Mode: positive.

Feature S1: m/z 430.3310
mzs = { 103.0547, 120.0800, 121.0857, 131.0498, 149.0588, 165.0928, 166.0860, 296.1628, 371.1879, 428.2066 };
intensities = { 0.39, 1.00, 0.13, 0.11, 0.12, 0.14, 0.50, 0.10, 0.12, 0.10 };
annotation = ["C8H7+", "C8H10N+", "", "C9H7O+", "C9H9O2+", "", "C9H12NO2+", "", "", ""]
-> Composition C27H44NO3+; not identified further. (p = 1.00). Observed at 631 s.

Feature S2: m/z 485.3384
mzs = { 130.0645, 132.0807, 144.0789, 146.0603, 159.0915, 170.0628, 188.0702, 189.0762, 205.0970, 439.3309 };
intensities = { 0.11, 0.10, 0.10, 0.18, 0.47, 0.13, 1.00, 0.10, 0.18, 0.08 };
annotation = ["C9H8N+", "C9H10N+", "", "C9H8NO+", "C10H11N2+", "", "C11H10NO2+", "", "C11H13N2O2+", "C28H43N2O2+"]
-> C29H45N2O4+; most likely C29H44N2O4 as [M+H]+. No structure assigned. (p = 0.94). Observed at 634 s.

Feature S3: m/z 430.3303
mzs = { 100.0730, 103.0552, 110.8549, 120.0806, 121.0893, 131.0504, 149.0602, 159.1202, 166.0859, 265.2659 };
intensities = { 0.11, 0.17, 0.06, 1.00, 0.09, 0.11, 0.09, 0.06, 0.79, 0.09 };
annotation = ["", "", "", "C8H10N+", "", "", "C9H9O2+", "", "C9H12NO2+", ""]
-> Composition C27H44NO3+; not identified further. (p = 1.00). Observed at 747 s.

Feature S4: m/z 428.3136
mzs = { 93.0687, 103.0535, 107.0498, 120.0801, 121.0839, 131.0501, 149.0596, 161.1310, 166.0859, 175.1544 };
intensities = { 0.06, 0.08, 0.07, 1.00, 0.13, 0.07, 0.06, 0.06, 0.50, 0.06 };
annotation = ["C7H9+", "C8H7+", "C7H7O+", "C8H10N+", "", "", "C9H9O2+", "C12H17+", "C9H12NO2+", ""]
-> C27H42NO3+; most likely C27H41NO3 as [M+H]+. No structure assigned. Likely class: Carboxylic acids and derivatives. (p = 0.92). Observed at 708 s.

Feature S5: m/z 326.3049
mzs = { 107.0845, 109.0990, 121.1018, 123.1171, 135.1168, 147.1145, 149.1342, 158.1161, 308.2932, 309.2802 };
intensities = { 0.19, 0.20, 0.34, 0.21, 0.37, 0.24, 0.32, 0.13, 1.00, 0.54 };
annotation = ["C8H11+", "", "C9H13+", "C9H15+", "C10H15+", "", "", "C8H16NO2+", "C20H38NO+", "C20H37O2+"]
-> Composition C20H40NO2+; not identified further. (p = 1.00). Observed at 661 s.

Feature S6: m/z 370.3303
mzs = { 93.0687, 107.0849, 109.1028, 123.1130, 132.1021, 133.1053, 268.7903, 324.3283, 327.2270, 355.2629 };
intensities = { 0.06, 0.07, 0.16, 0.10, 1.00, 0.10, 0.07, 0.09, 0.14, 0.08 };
annotation = ["C7H9+", "C8H11+", "", "", "C6H14NO2+", "", "", "", "", ""]
-> Composition C22H44NO3+; not identified further. (p = 0.99). Observed at 734 s.

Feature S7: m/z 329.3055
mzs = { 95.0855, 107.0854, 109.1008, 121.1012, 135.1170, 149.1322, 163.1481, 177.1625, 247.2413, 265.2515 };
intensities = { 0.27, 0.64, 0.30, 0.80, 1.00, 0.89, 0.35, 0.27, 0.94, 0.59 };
annotation = ["C7H11+", "C8H11+", "C8H13+", "C9H13+", "C10H15+", "C11H17+", "C12H19+", "C13H21+", "C18H31+", "C18H33O+"]
-> C20H41O3+; most likely C20H40O3 as [M+H]+. No structure assigned. Likely class: Fatty Acyls. (p = 0.97). Observed at 743 s.
Chance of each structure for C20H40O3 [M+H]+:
- ethyl 18-hydroxyoctadecanoate, CCOC(=O)CCCCCCCCCCCCCCCCCO (8%)
- ethyl 12-hydroxyoctadecanoate, CCCCCCC(O)CCCCCCCCCCC(=O)OCC (6%)
- ethyl 10-hydroxyoctadecanoate, CCCCCCCCC(O)CCCCCCCCC(=O)OCC (4%)
- something else (82%)

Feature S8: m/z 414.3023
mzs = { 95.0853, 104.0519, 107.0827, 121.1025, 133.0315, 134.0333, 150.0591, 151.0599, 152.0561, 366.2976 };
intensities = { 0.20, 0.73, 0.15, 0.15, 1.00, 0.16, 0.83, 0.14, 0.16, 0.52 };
annotation = ["C7H11+", "C4H10NS+", "", "", "C5H9O2S+", "", "C5H12NO2S+", "", "", "C22H40NO3+"]
-> Level 3: C23H43NO3S | [M+H]+ | FA 18:1 amide of methionine or isomer. Observed at 720 s.

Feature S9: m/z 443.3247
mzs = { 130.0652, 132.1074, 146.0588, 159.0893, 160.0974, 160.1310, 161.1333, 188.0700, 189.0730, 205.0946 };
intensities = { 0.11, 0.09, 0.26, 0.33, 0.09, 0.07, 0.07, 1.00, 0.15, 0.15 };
annotation = ["C9H8N+", "", "C9H8NO+", "", "C7H14NO3+", "", "", "C11H10NO2+", "", ""]
-> Formula C27H42N2O3, ion [M+H]+. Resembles C16:0 N-Acyl Tryptophan (c1ccc2c(CC(NC(=O)CCCCCCCCCCCCCCC)C(=O)O)c[nH]c2c1) but not peak for peak; possibly an isomer. Branching and double-bond position are not determined by this spectrum. Observed at 714 s.

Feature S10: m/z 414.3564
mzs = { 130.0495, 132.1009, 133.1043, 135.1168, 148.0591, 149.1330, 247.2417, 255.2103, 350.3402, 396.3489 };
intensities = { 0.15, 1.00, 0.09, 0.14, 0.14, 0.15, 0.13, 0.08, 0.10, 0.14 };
annotation = ["C5H8NO3+", "C6H14NO2+", "", "C10H15+", "C5H10NO4+", "C11H17+", "", "", "C23H44NO+", "C24H46NO3+"]
-> Composition C24H48NO4+; not identified further. (p = 0.98). Observed at 633 s.

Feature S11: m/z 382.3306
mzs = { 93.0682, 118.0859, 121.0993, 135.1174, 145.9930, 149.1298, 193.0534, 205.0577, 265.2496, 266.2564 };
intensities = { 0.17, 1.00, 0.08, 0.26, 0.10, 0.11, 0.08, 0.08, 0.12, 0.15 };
annotation = ["", "C5H12NO2+", "", "C10H15+", "", "", "", "", "", ""]
-> Composition C23H44NO3+; not identified further. Likely class: Carboxylic acids and derivatives. (p = 0.99). Observed at 728 s.

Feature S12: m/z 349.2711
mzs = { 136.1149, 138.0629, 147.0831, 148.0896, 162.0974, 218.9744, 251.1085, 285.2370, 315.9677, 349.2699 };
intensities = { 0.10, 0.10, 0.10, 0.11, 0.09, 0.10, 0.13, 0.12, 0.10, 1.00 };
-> No annotation. Observed at 701 s.

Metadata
Organisms in the study include: Homo sapiens, Rattus norvegicus
Instrument: maXis
Preparation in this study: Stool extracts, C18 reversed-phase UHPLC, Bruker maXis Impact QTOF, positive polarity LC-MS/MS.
Material: stool
Method: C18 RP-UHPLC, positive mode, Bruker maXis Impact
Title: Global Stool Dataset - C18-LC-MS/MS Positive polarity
